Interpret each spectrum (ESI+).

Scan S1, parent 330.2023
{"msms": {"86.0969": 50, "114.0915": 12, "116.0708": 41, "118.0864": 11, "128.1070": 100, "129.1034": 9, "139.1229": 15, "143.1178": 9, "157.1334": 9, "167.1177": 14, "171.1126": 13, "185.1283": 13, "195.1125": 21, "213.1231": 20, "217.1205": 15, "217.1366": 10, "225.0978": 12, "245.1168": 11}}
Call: C15H28N3O5+; most likely C15H27N3O5 as [M+H]+. No structure assigned. Retention time: 1.8 min.
Annotated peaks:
86.0969 = C5H12N+
114.0915 = C6H12NO+
116.0708 = C5H10NO2+
118.0864 = C5H12NO2+
128.1070 = C7H14NO+
139.1229 = C8H15N2+ (C7H13NO5 lost)
143.1178 = C7H15N2O+ (C8H13NO4 lost)
157.1334 = C8H17N2O+ (C7H11NO4 lost)
167.1177 = C9H15N2O+ (C6H13NO4 lost)
171.1126 = C8H15N2O2+ (C7H13NO3 lost)
185.1283 = C9H17N2O2+ (C6H11NO3 lost)
195.1125 = C10H15N2O2+ (C5H13NO3 lost)
213.1231 = C10H17N2O3+ (C5H11NO2 lost)
217.1205 = C12H15N3O+•

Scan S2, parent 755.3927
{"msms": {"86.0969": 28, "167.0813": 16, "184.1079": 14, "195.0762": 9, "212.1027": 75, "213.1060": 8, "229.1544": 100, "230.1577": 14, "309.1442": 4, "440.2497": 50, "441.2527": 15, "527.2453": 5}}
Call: C33H55N8O12+; most likely C33H54N8O12 as [M+H]+. No structure assigned. Retention time: 1.8 min.
Annotated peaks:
86.0969 = C5H12N+
167.0813 = C8H11N2O2+
184.1079 = C8H14N3O2+
195.0762 = C9H11N2O3+
212.1027 = C9H14N3O3+
229.1544 = C11H21N2O3+
309.1442 = C15H21N2O5+
527.2453 = C22H35N6O9+

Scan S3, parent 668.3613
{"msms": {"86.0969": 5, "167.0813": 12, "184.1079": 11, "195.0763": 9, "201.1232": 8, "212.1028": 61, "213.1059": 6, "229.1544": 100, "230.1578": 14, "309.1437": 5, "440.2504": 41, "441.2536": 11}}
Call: C30H50N7O10+; most likely C30H49N7O10 as [M+H]+. No structure assigned. Likely class: Peptidomimetics. Retention time: 1.9 min.
Annotated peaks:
86.0969 = C5H12N+
167.0813 = C8H11N2O2+
184.1079 = C8H14N3O2+
195.0763 = C9H11N2O3+
201.1232 = C9H17N2O3+
212.1028 = C9H14N3O3+
229.1544 = C11H21N2O3+
309.1437 = C15H21N2O5+

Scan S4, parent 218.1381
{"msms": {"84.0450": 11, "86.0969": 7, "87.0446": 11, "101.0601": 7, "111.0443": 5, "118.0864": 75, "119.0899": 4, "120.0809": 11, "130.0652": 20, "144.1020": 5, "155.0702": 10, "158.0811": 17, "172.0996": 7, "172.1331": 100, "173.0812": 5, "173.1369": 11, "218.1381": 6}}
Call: Ion formula C10H20NO4+; adduct and structure open. Likely class: Carboxylic acids and derivatives. Retention time: 1.9 min.
Annotated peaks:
84.0450 = C4H6NO+ (C6H14O3 lost)
86.0969 = C5H12N+ (C5H8O4 lost)
87.0446 = C4H7O2+ (C6H13NO2 lost)
101.0601 = C5H9O2+ (C5H11NO2 lost)
111.0443 = C6H7O2+ (C4H13NO2 lost)
118.0864 = C5H12NO2+ (C5H8O2 lost)
120.0809 = C8H10N+ (C2H10O4 lost)
130.0652 = C9H8N+ (CH12O4 lost)
144.1020 = C7H14NO2+ (C3H6O2 lost)
155.0702 = C8H11O3+ (C2H9NO lost)
158.0811 = C7H12NO3+ (C3H8O lost)
172.1331 = C9H18NO2+ (CH2O2 lost)
173.0812 = C8H13O4+ (C2H7N lost)
218.1381 = C10H20NO4+ precursor

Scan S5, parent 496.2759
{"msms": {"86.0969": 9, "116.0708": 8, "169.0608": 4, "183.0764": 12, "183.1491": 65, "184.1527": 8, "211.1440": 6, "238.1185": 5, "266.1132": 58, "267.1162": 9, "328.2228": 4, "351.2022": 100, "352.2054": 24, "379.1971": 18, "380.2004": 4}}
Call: C23H38N5O7+; most likely C23H37N5O7 as [M+H]+. No structure assigned. Likely class: Polypeptides. Retention time: 1.9 min.
Annotated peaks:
86.0969 = C5H12N+
116.0708 = C5H10NO2+
169.0608 = C7H9N2O3+
183.0764 = C8H11N2O3+
183.1491 = C10H19N2O+
211.1440 = C11H19N2O2+
238.1185 = C11H16N3O3+
266.1132 = C12H16N3O4+
328.2228 = C16H30N3O4+ (C7H8N2O3 lost)
351.2022 = C17H27N4O4+ (C6H11NO3 lost)
379.1971 = C18H27N4O5+ (C5H11NO2 lost)
Ranked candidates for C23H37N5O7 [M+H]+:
0.15 CCC(C)C(NC(=O)C1CCCN1C(=O)CNC(=O)C1CCC(=O)N1)C(=O)NC(C(=O)O)C(C)C (in silico)
0.04 CC(C)CC(NC(=O)C1CCCN1C(=O)CNC(=O)C1CCC(=O)N1)C(=O)NC(C(=O)O)C(C)C (in silico)
0.81 none of these

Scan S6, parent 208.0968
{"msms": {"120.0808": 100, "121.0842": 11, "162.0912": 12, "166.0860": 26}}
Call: [M+H]+ of N-acetylphenylalanine (C11H13NO3); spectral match. CC(O)=NC(Cc1ccccc1)C(=O)O. (Carboxylic acids and derivatives). Retention time: 1.9 min.
Annotated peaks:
120.0808 = C8H10N+ phenylalanine immonium
162.0912 = C10H12NO+ (CH2O2 lost)
166.0860 = C9H12NO2+ (C2H2O lost)

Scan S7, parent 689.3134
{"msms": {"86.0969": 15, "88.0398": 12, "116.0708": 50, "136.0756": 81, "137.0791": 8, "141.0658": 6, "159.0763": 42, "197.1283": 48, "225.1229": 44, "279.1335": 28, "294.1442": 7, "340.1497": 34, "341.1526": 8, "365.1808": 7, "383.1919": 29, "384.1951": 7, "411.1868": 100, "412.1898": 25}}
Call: C32H45N6O11+; most likely C32H44N6O11 as [M+H]+. No structure assigned. Likely class: Polypeptides. Retention time: 1.9 min.
Annotated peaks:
86.0969 = C5H12N+
88.0398 = C3H6NO2+
116.0708 = C5H10NO2+
136.0756 = C8H10NO+
141.0658 = C6H9N2O2+
159.0763 = C6H11N2O3+
197.1283 = C10H17N2O2+
225.1229 = C11H17N2O3+
279.1335 = C14H19N2O4+
294.1442 = C14H20N3O4+
340.1497 = C15H22N3O6+

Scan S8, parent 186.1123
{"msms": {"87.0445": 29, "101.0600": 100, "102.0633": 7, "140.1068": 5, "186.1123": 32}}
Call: Ion formula C9H16NO3+; adduct and structure open. Retention time: 1.9 min.
Annotated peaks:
87.0445 = C4H7O2+ (C5H9NO lost)
101.0600 = C5H9O2+ (C4H7NO lost)
140.1068 = C8H14NO+ (CH2O2 lost)
186.1123 = C9H16NO3+ precursor

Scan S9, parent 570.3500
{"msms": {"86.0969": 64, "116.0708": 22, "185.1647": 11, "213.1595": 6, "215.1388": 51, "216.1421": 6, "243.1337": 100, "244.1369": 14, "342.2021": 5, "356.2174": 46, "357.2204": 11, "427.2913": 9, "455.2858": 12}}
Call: C27H48N5O8+; most likely C27H47N5O8 as [M+H]+. No structure assigned. Retention time: 1.9 min.
Annotated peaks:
86.0969 = C5H12N+
116.0708 = C5H10NO2+
185.1647 = C10H21N2O+
213.1595 = C11H21N2O2+
215.1388 = C10H19N2O3+
243.1337 = C11H19N2O4+
342.2021 = C16H28N3O5+
356.2174 = C17H30N3O5+
427.2913 = C21H39N4O5+ (C6H9NO3 lost)
455.2858 = C22H39N4O6+ (C5H9NO2 lost)

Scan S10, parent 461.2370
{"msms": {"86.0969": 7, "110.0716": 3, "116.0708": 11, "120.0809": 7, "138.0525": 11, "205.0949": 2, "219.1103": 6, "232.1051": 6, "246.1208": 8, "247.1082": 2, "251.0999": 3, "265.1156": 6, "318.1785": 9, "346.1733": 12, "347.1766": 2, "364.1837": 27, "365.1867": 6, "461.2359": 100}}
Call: C21H34N4NaO6+; most likely C21H34N4O6 as [M+Na]+. No structure assigned. Retention time: 1.9 min.
Annotated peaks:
86.0969 = C5H12N+
110.0716 = C5H8N3+
116.0708 = C5H10NO2+
120.0809 = C8H10N+
138.0525 = C5H9NNaO2+
205.0949 = C9H14N2NaO2+
219.1103 = C10H16N2NaO2+
232.1051 = C10H15N3NaO2+
246.1208 = C11H17N3NaO2+
247.1082 = C13H15N2O3+
251.0999 = C10H16N2NaO4+
265.1156 = C11H18N2NaO4+ (C10H16N2O2 lost)
318.1785 = C15H25N3NaO3+ (C6H9NO3 lost)
346.1733 = C16H25N3NaO4+ (C5H9NO2 lost)
364.1837 = C16H27N3NaO5+ (C5H7NO lost)
461.2359 = C21H34N4NaO6+ precursor

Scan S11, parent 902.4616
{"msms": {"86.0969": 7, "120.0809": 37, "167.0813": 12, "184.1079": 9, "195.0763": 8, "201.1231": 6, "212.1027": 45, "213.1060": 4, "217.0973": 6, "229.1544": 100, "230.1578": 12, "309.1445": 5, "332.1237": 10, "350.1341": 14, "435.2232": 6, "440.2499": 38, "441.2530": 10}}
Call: Ion formula C42H64N9O13+; adduct and structure open. Likely class: Peptidomimetics. Retention time: 2.0 min.
Annotated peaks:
86.0969 = C5H12N+
120.0809 = C8H10N+
167.0813 = C8H11N2O2+
184.1079 = C8H14N3O2+
195.0763 = C9H11N2O3+
201.1231 = C9H17N2O3+
212.1027 = C9H14N3O3+
217.0973 = C12H13N2O2+
229.1544 = C11H21N2O3+
309.1445 = C15H21N2O5+
332.1237 = C16H18N3O5+
350.1341 = C16H20N3O6+

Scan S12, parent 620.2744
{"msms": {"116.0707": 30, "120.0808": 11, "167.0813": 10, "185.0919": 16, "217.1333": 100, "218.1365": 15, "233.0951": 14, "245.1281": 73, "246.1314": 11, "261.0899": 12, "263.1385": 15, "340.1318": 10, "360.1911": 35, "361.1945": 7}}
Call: C29H42N5O8S+; most likely C29H41N5O8S as [M+H]+. No structure assigned. Likely class: Polypeptides. Retention time: 2.0 min.
Annotated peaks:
116.0707 = C5H10NO2+
120.0808 = C8H10N+
167.0813 = C8H11N2O2+
185.0919 = C8H13N2O3+
217.1333 = C13H17N2O+
233.0951 = C9H17N2O3S+
245.1281 = C14H17N2O2+
261.0899 = C10H17N2O4S+
263.1385 = C14H19N2O3+
Ranked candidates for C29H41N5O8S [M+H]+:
0.23 CSCCC(NC(=O)C(N)CCC(=O)O)C(=O)N1CCCC1C(=O)NC(Cc1ccccc1)C(=O)N1CCCC1C(=O)O (in silico)
0.77 none of these

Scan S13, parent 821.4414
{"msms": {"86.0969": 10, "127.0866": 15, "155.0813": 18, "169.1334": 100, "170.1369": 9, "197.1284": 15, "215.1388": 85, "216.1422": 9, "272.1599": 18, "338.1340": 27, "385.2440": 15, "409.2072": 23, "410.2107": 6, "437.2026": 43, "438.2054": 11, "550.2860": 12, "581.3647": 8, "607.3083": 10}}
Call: C38H61N8O12+; most likely C38H60N8O12 as [M+H]+. No structure assigned. Retention time: 2.0 min.
Annotated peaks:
86.0969 = C5H12N+
127.0866 = C6H11N2O+
155.0813 = C7H11N2O2+
169.1334 = C9H17N2O+
197.1284 = C10H17N2O2+
215.1388 = C10H19N2O3+
272.1599 = C12H22N3O4+
338.1340 = C15H20N3O6+
607.3083 = C28H43N6O9+
Ranked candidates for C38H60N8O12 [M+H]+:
0.20 CC(C)CC(NC(=O)C(NC(=O)C1CCCN1C(=O)C(CCC(=O)O)NC(=O)C1CCC(=O)N1)C(C)C)C(=O)NCC(=O)N1CCCC1C(=O)NC(C(=O)O)C(C)C (in silico)
0.80 none of these

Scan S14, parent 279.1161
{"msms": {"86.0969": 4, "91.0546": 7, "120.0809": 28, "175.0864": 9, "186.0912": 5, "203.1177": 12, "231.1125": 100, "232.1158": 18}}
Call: C14H19N2O2S+; most likely C14H18N2O2S as [M+H]+. No structure assigned. Likely class: Carboxylic acids and derivatives. Retention time: 2.0 min.
Annotated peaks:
86.0969 = C5H12N+ (C9H7NO2S lost)
91.0546 = C7H7+ (C7H12N2O2S lost)
120.0809 = C8H10N+ (C6H9NO2S lost)
175.0864 = C10H11N2O+ (C4H8OS lost)
186.0912 = C12H12NO+ (C2H7NOS lost)
203.1177 = C12H15N2O+ (C2H4OS lost)
231.1125 = C13H15N2O2+ (CH4S lost)
Ranked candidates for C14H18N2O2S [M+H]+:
0.21 3-benzyl-6-(2-methylsulfanylethyl)piperazine-2,5-dione, CSCCC1NC(=O)C(Cc2ccccc2)NC1=O (in silico)
0.79 none of these

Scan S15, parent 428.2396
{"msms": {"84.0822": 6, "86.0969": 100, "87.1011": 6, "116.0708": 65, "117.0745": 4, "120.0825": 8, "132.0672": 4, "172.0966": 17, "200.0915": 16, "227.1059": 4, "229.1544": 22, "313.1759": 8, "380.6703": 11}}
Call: C20H34N3O7+; most likely C20H33N3O7 as [M+H]+. No structure assigned. Likely class: Carboxylic acids and derivatives. Retention time: 2.1 min.
Annotated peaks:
86.0969 = C5H12N+
116.0708 = C5H10NO2+
172.0966 = C8H14NO3+
200.0915 = C9H14NO4+
227.1059 = C15H15O2+
229.1544 = C11H21N2O3+ (C9H13NO4 lost)
313.1759 = C15H25N2O5+ (C5H9NO2 lost)
Ranked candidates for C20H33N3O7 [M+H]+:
0.13 CCC(C)C(NC(=O)C(NC(=O)CCC(=O)O)C(C)C)C(=O)N1CCCC1C(=O)O (in silico)
0.10 CC(C)CC(NC(=O)C(NC(=O)CCC(=O)O)C(C)C)C(=O)N1CCCC1C(=O)O (in silico)
0.77 none of these

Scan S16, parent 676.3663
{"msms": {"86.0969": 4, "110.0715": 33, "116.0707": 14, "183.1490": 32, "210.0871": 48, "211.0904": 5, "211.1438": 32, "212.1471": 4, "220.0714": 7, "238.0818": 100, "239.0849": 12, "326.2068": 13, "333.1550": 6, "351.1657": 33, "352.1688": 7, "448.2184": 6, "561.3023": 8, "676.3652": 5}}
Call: C32H50N7O9+; most likely C32H49N7O9 as [M+H]+. No structure assigned. Likely class: Polypeptides. Retention time: 2.1 min.
Annotated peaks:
86.0969 = C5H12N+
110.0715 = C5H8N3+
116.0707 = C5H10NO2+
183.1490 = C10H19N2O+
210.0871 = C9H12N3O3+
211.1438 = C11H19N2O2+
220.0714 = C10H10N3O3+
238.0818 = C10H12N3O4+
326.2068 = C16H28N3O4+
448.2184 = C21H30N5O6+
561.3023 = C27H41N6O7+ (C5H9NO2 lost)
676.3652 = C32H50N7O9+ precursor

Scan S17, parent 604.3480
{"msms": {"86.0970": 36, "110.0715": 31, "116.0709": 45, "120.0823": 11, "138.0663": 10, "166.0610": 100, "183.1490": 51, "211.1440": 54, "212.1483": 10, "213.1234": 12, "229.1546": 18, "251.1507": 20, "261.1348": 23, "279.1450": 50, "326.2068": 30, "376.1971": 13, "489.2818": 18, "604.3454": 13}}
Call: C29H46N7O7+; most likely C29H45N7O7 as [M+H]+. No structure assigned. Likely class: Polypeptides. Retention time: 2.1 min.
Annotated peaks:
86.0970 = C5H12N+
110.0715 = C5H8N3+
116.0709 = C5H10NO2+
138.0663 = C6H8N3O+
166.0610 = C7H8N3O2+
183.1490 = C10H19N2O+
211.1440 = C11H19N2O2+
213.1234 = C10H17N2O3+
229.1546 = C11H21N2O3+
251.1507 = C12H19N4O2+
261.1348 = C13H17N4O2+
326.2068 = C16H28N3O4+
376.1971 = C18H26N5O4+
489.2818 = C24H37N6O5+ (C5H9NO2 lost)
604.3454 = C29H46N7O7+ precursor

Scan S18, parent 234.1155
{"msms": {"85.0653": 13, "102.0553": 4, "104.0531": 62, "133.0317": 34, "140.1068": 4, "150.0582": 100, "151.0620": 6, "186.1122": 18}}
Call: C10H20NO3S+; most likely C10H19NO3S as [M+H]+. No structure assigned. Likely class: Carboxylic acids and derivatives. Retention time: 2.1 min.
Annotated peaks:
85.0653 = C5H9O+ (C5H11NO2S lost)
102.0553 = C4H8NO2+ (C6H12OS lost)
104.0531 = C4H10NS+ (C6H10O3 lost)
133.0317 = C5H9O2S+ (C5H11NO lost)
140.1068 = C8H14NO+ (C2H6O2S lost)
150.0582 = C5H12NO2S+ (C5H8O lost)
186.1122 = C9H16NO3+ (CH4S lost)

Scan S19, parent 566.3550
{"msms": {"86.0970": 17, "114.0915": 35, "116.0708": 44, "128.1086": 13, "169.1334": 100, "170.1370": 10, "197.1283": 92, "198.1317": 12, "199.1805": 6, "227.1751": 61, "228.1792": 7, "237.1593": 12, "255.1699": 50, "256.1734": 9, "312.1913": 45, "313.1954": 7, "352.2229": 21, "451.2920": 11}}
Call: C28H48N5O7+; most likely C28H47N5O7 as [M+H]+. No structure assigned. Likely class: Polypeptides. Retention time: 2.1 min.
Annotated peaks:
86.0970 = C5H12N+
114.0915 = C6H12NO+
116.0708 = C5H10NO2+
169.1334 = C9H17N2O+
197.1283 = C10H17N2O2+
199.1805 = C11H23N2O+
227.1751 = C12H23N2O2+
237.1593 = C13H21N2O2+
255.1699 = C13H23N2O3+
312.1913 = C15H26N3O4+
352.2229 = C18H30N3O4+
451.2920 = C23H39N4O5+ (C5H9NO2 lost)

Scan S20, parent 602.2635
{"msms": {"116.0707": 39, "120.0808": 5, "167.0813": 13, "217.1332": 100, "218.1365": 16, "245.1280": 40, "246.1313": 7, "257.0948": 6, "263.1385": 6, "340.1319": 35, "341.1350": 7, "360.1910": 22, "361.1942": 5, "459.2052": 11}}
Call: C29H40N5O7S+; most likely C29H39N5O7S as [M+H]+. No structure assigned. Retention time: 2.2 min.
Annotated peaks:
116.0707 = C5H10NO2+
120.0808 = C8H10N+
167.0813 = C8H11N2O2+
217.1332 = C13H17N2O+
245.1280 = C14H17N2O2+
263.1385 = C14H19N2O3+
340.1319 = C15H22N3O4S+
459.2052 = C23H31N4O4S+ (C6H9NO3 lost)
Ranked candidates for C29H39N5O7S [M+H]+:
0.22 CSCCC(NC(=O)C1CCC(=O)N1)C(=O)N1CCCC1C(=O)NC(Cc1ccccc1)C(=O)N1CCCC1C(=O)O (in silico)
0.78 none of these

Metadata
Organism: Rothia sp.
Instrument: Q-Exactive
Preparation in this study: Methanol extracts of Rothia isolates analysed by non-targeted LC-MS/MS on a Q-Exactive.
This injection: strain: isolate 4; extract: methanol
Dataset: Rothia Isolates
Accession: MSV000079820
